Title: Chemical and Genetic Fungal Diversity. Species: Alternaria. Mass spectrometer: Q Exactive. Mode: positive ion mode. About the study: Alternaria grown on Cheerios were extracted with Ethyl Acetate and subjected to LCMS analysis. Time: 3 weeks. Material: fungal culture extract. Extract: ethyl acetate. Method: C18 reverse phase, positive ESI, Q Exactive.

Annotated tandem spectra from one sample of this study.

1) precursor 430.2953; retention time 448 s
161.1325	13	C12H17+
163.1483	6	C12H19+
170.1177	29	C9H16NO2+ from *c1c(O)c(C(C)CC)n(C)c1O
182.1177	26	C10H16NO2+
196.0966	8	C10H14NO3+ from *C(=O)c1c(O)c(C(C)CC)n(C)c1O
196.1334	6	C11H18NO2+
214.1075	100	C10H16NO4+
215.1108	6
225.1640	6	C17H21+
271.2059	18
316.2268	7	C20H30NO2+
340.2271	11	C22H30NO2+
358.2377	12	C22H32NO3+ from *C1C=CC2CC(C)CC(C)C2C1C(=O)c1c(O)c(C(C)CC)n(C)c1O
388.2847	6	C24H38NO3+
394.2741	17	C26H36NO2+
412.2847	80	C26H38NO3+
413.2901	17
430.2951	13	C26H40NO4+ precursor
Which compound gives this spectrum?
[M+H]+ of C26H39NO4; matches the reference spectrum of CCC(C)c1c(O)c(C(=O)C2C3C(C)CC(C)CC3C=CC2C2(C)OC2C)c(O)n1C.

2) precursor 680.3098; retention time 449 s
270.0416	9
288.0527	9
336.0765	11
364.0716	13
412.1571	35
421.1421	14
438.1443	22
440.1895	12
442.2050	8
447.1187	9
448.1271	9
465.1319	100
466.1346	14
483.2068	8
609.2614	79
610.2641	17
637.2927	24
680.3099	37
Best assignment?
Unassigned.

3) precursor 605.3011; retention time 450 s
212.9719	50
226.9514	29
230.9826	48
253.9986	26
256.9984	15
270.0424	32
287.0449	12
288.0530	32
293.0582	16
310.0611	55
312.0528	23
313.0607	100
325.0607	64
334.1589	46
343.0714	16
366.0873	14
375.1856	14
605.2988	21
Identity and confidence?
No confident match or formula.

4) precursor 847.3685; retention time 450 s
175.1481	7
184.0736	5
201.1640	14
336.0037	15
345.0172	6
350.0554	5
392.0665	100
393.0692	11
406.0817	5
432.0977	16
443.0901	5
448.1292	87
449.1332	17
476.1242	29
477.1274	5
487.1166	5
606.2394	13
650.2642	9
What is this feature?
Not annotated.

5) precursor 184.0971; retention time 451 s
72.0809	2	C4H10N+
93.0699	2	C7H9+
97.0649	4	C6H9O+
111.0442	2	C6H7O2+
111.0806	2	C7H11O+
121.0649	4	C8H9O+
123.0442	2	C7H7O2+
124.0758	2	C7H10NO+
125.0598	27	C7H9O2+
139.0755	39	C8H11O2+
140.0790	2
141.0547	2	C7H9O3+
142.0499	4	C6H8NO3+
142.0864	3	C7H12NO2+
157.0861	5	C8H13O3+
166.0862	10	C9H12NO2+
167.0704	22	C9H11O3+
184.0968	100	C9H14NO3+ precursor
Identity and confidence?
C9H14NO3+; most likely C9H13NO3 as [M+H]+. No structure assigned.
Structure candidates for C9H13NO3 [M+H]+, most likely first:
  3-Aipta, CC(=O)C1=C(O)C(C(C)C)NC1=O 15%
  none of these 85%

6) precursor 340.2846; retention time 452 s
55.0546	5	C4H7+
57.0702	5	C4H9+
60.0447	27	C2H6NO+
67.0544	5	C5H7+
69.0700	14	C5H9+
81.0700	11	C6H9+
83.0856	14	C6H11+
95.0856	11	C7H11+
97.1013	12	C7H13+
109.1013	8	C8H13+
111.1168	4	C8H15+
121.1012	4
142.1592	9	C9H20N+
263.2371	7	C18H31O+
280.2635	12	C18H34NO+
298.2741	23	C18H36NO2+
322.2741	4	C20H36NO2+
340.2846	100	C20H38NO3+ precursor
Identity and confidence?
C20H38NO3+; most likely C20H37NO3 as [M+H]+. No structure assigned. Class: Fatty Acyls.

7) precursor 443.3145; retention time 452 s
57.0702	21	C4H9+
69.0700	100	C5H9+
81.0700	21	C6H9+
83.0856	33	C6H11+
93.0700	15	C7H9+
95.0856	24	C7H11+
107.0856	19	C8H11+
109.1012	16	C8H13+
125.1327	12	C9H17+
147.1170	15	C11H15+
149.1326	12	C11H17+
153.0910	15	C9H13O2+
221.1167	15	C13H17O3+
283.1702	14	C19H23O2+
301.1797	12	C19H25O3+
315.2318	15	C21H31O2+
407.2970	12
425.3055	38	C28H41O3+
What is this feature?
Composition C28H43O4+; not identified further.

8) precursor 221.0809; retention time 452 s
69.0336	32	C4H5O+
81.0700	2	C6H9+
83.0492	5	C5H7O+
95.0856	3
109.1014	2
111.0441	52	C6H7O2+
137.0235	3	C7H5O3+
149.0598	2
161.0600	2
165.0548	5	C9H9O3+
175.0754	4	C11H11O2+
177.0547	4	C10H9O3+
179.0702	3	C10H11O3+
180.1019	3
191.0709	4	C11H11O3+
193.0861	10	C11H13O3+
203.0701	2	C12H11O3+
221.0809	100	C12H13O4+ precursor
Annotation?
Composition C12H13O4+; not identified further.

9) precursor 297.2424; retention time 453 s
67.0544	46	C5H7+
69.0700	33	C5H9+
71.0856	56	C5H11+
81.0700	83	C6H9+
83.0855	37	C6H11+
93.0700	33	C7H9+
95.0856	84	C7H11+
97.1012	28	C7H13+
99.0805	51	C6H11O+
107.0856	30	C8H11+
109.1012	48	C8H13+
121.1013	41
123.1168	27	C9H15+
135.1171	34	C10H15+
147.1169	28	C11H15+
256.2635	74
261.2216	29	C18H29O+
279.2320	100	C18H31O2+
Best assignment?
Composition C18H33O3+; not identified further.

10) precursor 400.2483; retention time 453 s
79.0543	9	C6H7+
81.0700	13	C6H9+
84.0445	13	C4H6NO+
93.0699	9	C7H9+
95.0856	10	C7H11+
105.0700	23	C8H9+
107.0856	18	C8H11+
119.0856	8	C9H11+
145.1013	30	C11H13+
152.0343	10	C7H6NO3+
159.1170	13	C12H15+
178.0864	18	C10H12NO2+
188.0555	11
196.0970	39	C10H14NO3+
201.1640	100	C15H21+
202.1675	8
382.2376	21	C24H32NO3+
400.2483	41	C24H34NO4+ precursor
What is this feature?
C24H33NO4, seen as [M+H]+. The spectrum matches Altersetin, CC=CC=CC1C=CC2CC(C)CCC2C1(C)C(O)=C1C(=O)C(C(C)O)N=C1O (MSI level 2). The isomer CC=CC=CC1C=CC2CC(C)CCC2C1(C)C(=O)c1c(O)[nH]c(C(C)O)c1O fits about as well. Class: Organoheterocyclic compounds / Pyrrolines.

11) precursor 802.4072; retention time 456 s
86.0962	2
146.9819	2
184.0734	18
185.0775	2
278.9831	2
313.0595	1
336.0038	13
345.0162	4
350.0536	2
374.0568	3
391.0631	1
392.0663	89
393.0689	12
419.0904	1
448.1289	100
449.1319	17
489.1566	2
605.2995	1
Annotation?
Not annotated.

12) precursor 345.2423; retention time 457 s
67.0543	19	C5H7+
81.0699	24	C6H9+
95.0492	100	C6H7O+
95.0856	31	C7H11+
107.0855	25	C8H11+
109.1012	95	C8H13+
121.1012	30
123.0441	92	C7H7O2+
125.0598	27	C7H9O2+
135.1169	35	C10H15+
153.0546	28	C8H9O3+
155.0703	71	C8H11O3+
189.1638	46	C14H21+
191.1795	41	C14H23+
295.2056	42	C21H27O+
313.2160	30	C21H29O2+
327.2316	37	C22H31O2+
345.2424	60	C22H33O3+ precursor
Best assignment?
Composition C22H33O3+; not identified further. Class: Prenol lipids.

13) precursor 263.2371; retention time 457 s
67.0544	34	C5H7+
81.0699	56	C6H9+
83.0855	11	C6H11+
93.0699	12	C7H9+
95.0855	60	C7H11+
107.0856	10	C8H11+
109.1012	40	C8H13+
121.1012	15
123.1168	22	C9H15+
133.1012	13	C10H13+
135.1169	10	C10H15+
137.1326	10	C10H17+
147.1168	10	C11H15+
149.1325	10	C11H17+
161.1325	12	C12H17+
163.1481	10	C12H19+
245.2264	35	C18H29+
263.2370	100	C18H31O+ precursor
Which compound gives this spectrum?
Composition C18H31O+; not identified further. Class: Fatty Acyls. May be an in-source fragment.

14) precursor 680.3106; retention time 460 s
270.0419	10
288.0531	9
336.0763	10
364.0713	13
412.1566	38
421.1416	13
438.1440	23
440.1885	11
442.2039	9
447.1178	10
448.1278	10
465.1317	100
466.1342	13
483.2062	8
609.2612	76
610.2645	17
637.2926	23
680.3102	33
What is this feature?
Not annotated.

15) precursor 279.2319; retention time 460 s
67.0543	71	C5H7+
69.0700	16	C5H9+
81.0699	100	C6H9+
83.0855	14	C6H11+
93.0699	8	C7H9+
95.0855	97	C7H11+
97.1012	11	C7H13+
107.0855	9	C8H11+
109.1012	69	C8H13+
121.1012	12
123.1168	46	C9H15+
135.1168	10	C10H15+
137.1325	20	C10H17+
147.1167	8	C11H15+
149.1325	8	C11H17+
245.2263	12
263.2370	19
279.2317	56	C18H31O2+ precursor
Annotation?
Composition C18H31O2+; not identified further. Class: Fatty Acyls.

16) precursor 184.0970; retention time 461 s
72.0808	2	C4H10N+
93.0700	2	C7H9+
97.0649	4	C6H9O+
111.0440	2	C6H7O2+
111.0805	2	C7H11O+
121.0648	3	C8H9O+
123.0442	2	C7H7O2+
124.0758	2	C7H10NO+
125.0598	27	C7H9O2+
139.0754	38	C8H11O2+
140.0789	2
142.0499	5	C6H8NO3+
142.0864	4	C7H12NO2+
157.0859	5	C8H13O3+
165.0911	2
166.0861	10	C9H12NO2+
167.0703	23	C9H11O3+
184.0968	100	C9H14NO3+ precursor
Which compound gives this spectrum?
C9H14NO3+; most likely C9H13NO3 as [M+H]+. No structure assigned.
Structure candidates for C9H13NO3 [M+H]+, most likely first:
  3-Aipta, CC(=O)C1=C(O)C(C(C)C)NC1=O 15%
  none of these 85%

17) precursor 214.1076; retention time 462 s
57.0702	10	C4H9+
69.0701	1
81.0700	2
85.0648	7	C5H9O+
86.0965	7	C5H12N+
88.0759	2
102.0186	2
112.0760	2
129.0911	3
139.0730	2
140.0342	3
144.1020	2
149.9405	2
154.0863	2
172.0969	100	C8H14NO3+
173.1005	4
196.0968	5	C10H14NO3+
214.1075	31	C10H16NO4+ precursor
Which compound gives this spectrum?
Composition C10H16NO4+; not identified further.

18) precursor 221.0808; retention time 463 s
69.0336	30	C4H5O+
83.0491	4	C5H7O+
111.0441	52	C6H7O2+
137.0234	3	C7H5O3+
149.0598	2
161.0598	2
163.0755	2
165.0547	5	C9H9O3+
175.0755	4	C11H11O2+
177.0547	4	C10H9O3+
178.1224	2
179.0704	3	C10H11O3+
180.1020	3
191.0708	4	C11H11O3+
193.0861	9	C11H13O3+
197.0447	3
203.0702	2
221.0809	100	C12H13O4+ precursor
Annotation?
Composition C12H13O4+; not identified further.

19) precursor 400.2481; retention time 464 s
79.0543	9	C6H7+
81.0700	12	C6H9+
84.0444	15	C4H6NO+
93.0700	9	C7H9+
95.0856	10	C7H11+
105.0700	22	C8H9+
107.0856	20	C8H11+
109.1012	8	C8H13+
145.1013	32	C11H13+
152.0343	9	C7H6NO3+
159.1169	13	C12H15+
178.0863	18	C10H12NO2+
188.0555	13
196.0970	40	C10H14NO3+
201.1639	100	C15H21+
202.1674	10
382.2378	19	C24H32NO3+
400.2484	37	C24H34NO4+ precursor
What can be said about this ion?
[M+H]+ of C24H33NO4. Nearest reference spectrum Altersetin, CC=CC=CC1C=CC2CC(C)CCC2C1(C)C(O)=C1C(=O)C(C(C)O)N=C1O; the fit is partial, so an isomer is as likely. The spectrum does not separate it from CC=CC=CC1C=CC2CC(C)CCC2C1(C)C(=O)c1c(O)[nH]c(C(C)O)c1O. Belongs to Organoheterocyclic compounds / Pyrrolines.

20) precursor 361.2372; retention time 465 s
81.0700	46	C6H9+
91.0544	75	C7H7+
95.0492	74	C6H7O+
95.0856	61	C7H11+
109.1014	90	C8H13+
115.0390	52	C5H7O3+
119.0856	48	C9H11+
121.1014	55
123.0442	94	C7H7O2+
145.1012	55	C11H13+
147.1169	67	C11H15+
187.1487	47	C14H19+
189.1640	86	C14H21+
201.1638	50	C15H21+
329.2114	74	C21H29O3+
343.1901	46
343.2270	73	C22H31O3+
361.2377	100	C22H33O4+ precursor
Which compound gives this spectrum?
Composition C22H33O4+; not identified further. Class: Prenol lipids.

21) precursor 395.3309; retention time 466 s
57.0702	19	C4H9+
69.0700	100	C5H9+
81.0700	7	C6H9+
83.0856	31	C6H11+
95.0856	5	C7H11+
109.1013	6	C8H13+
125.1326	16	C9H17+
199.1484	7	C15H19+
211.1483	9	C16H19+
213.1639	6	C16H21+
251.1795	13	C19H23+
253.1953	8	C19H25+
269.1901	6	C19H25O+
293.2267	8	C22H29+
307.2421	4	C23H31+
311.2374	8	C22H31O+
377.3203	13	C28H41+
395.3308	26	C28H43O+ precursor
What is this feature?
Composition C28H43O+; not identified further.

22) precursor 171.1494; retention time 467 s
55.0546	4	C4H7+
57.0702	6	C4H9+
67.0543	3	C5H7+
72.0445	37	C3H6NO+
81.0699	4	C6H9+
83.0856	10	C6H11+
84.0444	10	C4H6NO+
89.0710	66	C3H9N2O+
102.0186	4
107.0857	4	C8H11+
109.1013	6	C8H13+
111.0442	3
111.0806	4	C7H11O+
125.0596	4
125.0962	3	C8H13O+
130.0500	17
153.0910	8
171.1492	100	C9H19N2O+ precursor
Best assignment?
C9H19N2O+; most likely C9H18N2O as [M+H]+. No structure assigned.
Structure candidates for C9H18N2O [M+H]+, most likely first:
  3-Cyclohexyl-1,1-dimethylurea, CN(C)C(=O)NC1CCCCC1 14%
  none of these 86%

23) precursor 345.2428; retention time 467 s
81.0700	31	C6H9+
95.0493	99	C6H7O+
95.0856	33	C7H11+
107.0857	28	C8H11+
109.1013	100	C8H13+
121.1012	30
123.0442	95	C7H7O2+
125.0598	26	C7H9O2+
135.1170	35	C10H15+
145.1013	22	C11H13+
147.1170	23	C11H15+
155.0704	66	C8H11O3+
189.1640	47	C14H21+
191.1797	42	C14H23+
295.2058	47	C21H27O+
313.2167	29	C21H29O2+
327.2321	31	C22H31O2+
345.2427	64	C22H33O3+ precursor
Which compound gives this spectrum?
Composition C22H33O3+; not identified further.

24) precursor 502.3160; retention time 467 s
57.0702	6
69.0337	4
69.0700	5
81.0700	6
85.0284	5
85.0648	12	C5H9O+
87.0441	8
91.0542	7	C7H7+
93.0700	4
109.0650	6	C7H9O+
111.0805	9
127.0755	7
133.1013	100	C10H13+
134.1047	5
149.0962	31	C10H13O+
153.0911	11	C9H13O2+
171.1017	18	C9H15O3+
189.1124	14	C9H17O4+
Identity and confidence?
C29H40O6, [M+NH4]+: CCCc1ccc(C2OC(C(O)CO)C3OC(c4ccc(CCC)cc4)OC(CCC)C3O2)cc1 or an isomer (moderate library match).

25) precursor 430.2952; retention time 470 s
161.1325	11	C12H17+
163.1482	6	C12H19+
170.1176	29	C9H16NO2+ from *c1c(O)c(C(C)CC)n(C)c1O
182.1177	26	C10H16NO2+
196.0968	8	C10H14NO3+ from *C(=O)c1c(O)c(C(C)CC)n(C)c1O
196.1334	7	C11H18NO2+
213.1638	5	C16H21+
214.1075	100	C10H16NO4+
215.1110	6
225.1639	6	C17H21+
271.2056	6
316.2271	7	C20H30NO2+
340.2271	11	C22H30NO2+
358.2376	12	C22H32NO3+ from *C1C=CC2CC(C)CC(C)C2C1C(=O)c1c(O)c(C(C)CC)n(C)c1O
394.2740	17	C26H36NO2+
412.2846	83	C26H38NO3+
413.2881	14
430.2949	14	C26H40NO4+ precursor
Which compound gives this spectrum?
C26H39NO4, [M+H]+, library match (level 2). SMILES CCC(C)c1c(O)c(C(=O)C2C3C(C)CC(C)CC3C=CC2C2(C)OC2C)c(O)n1C

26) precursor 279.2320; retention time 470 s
67.0544	69	C5H7+
69.0700	13	C5H9+
81.0700	100	C6H9+
83.0856	11	C6H11+
93.0700	11	C7H9+
95.0856	98	C7H11+
97.1012	8	C7H13+
107.0856	10	C8H11+
109.1013	60	C8H13+
121.1013	11
123.1169	41	C9H15+
135.1169	9	C10H15+
137.1326	20	C10H17+
147.1169	8	C11H15+
149.0234	10
173.1327	8
261.2215	8	C18H29O+
279.2320	58	C18H31O2+ precursor
Which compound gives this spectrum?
Composition C18H31O2+; not identified further. Class: Fatty Acyls.

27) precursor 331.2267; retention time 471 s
57.0702	43	C4H9+
69.0700	24	C5H9+
71.0857	36	C5H11+
81.0700	34	C6H9+
83.0855	23	C6H11+
85.1012	25	C6H13+
95.0492	25	C6H7O+
95.0856	44	C7H11+
109.1013	83	C8H13+
123.0442	27	C7H7O2+
135.1169	23	C10H15+
141.0547	27	C7H9O3+
189.1639	21	C14H21+
191.1795	23	C14H23+
295.2057	24	C21H27O+
313.2168	42	C21H29O2+
313.2730	37
331.2260	100	C21H31O3+ precursor
What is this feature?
Composition C21H31O3+; not identified further. Class: Prenol lipids.

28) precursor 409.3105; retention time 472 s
57.0702	9	C4H9+
69.0700	49	C5H9+
81.0700	10	C6H9+
83.0856	15	C6H11+
95.0856	8	C7H11+
109.1012	7	C8H13+
154.0499	8
173.0962	8	C12H13O+
213.1274	6	C15H17O+
247.1481	7
265.1591	6	C19H21O+
267.1743	25	C19H23O+
268.1819	27	C19H24O+•
285.1850	9	C19H25O2+
363.3083	6
381.3151	19	C27H41O+
391.3006	11	C28H39O+
409.3109	100	C28H41O2+ precursor
What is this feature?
Best ion formula, uncertain: C28H41O2+.

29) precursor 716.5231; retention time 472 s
57.0702	7	C4H9+
67.0544	6	C5H7+
69.0700	4
71.0856	6	C5H11+
81.0699	10	C6H9+
83.0855	5	C6H11+
85.1012	4	C6H13+
95.0856	10	C7H11+
109.1012	5	C8H13+
123.1168	3
135.0806	3
282.2791	18	C18H36NO+
306.2791	100	C20H36NO+
307.2826	13
313.2737	20	C19H37O3+
337.2724	3
575.5031	21	C37H67O4+
576.5065	6
Which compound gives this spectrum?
Lipid PE 34:2 (C39H74NO8P, [M+H]+); chains and positions are not fixed.
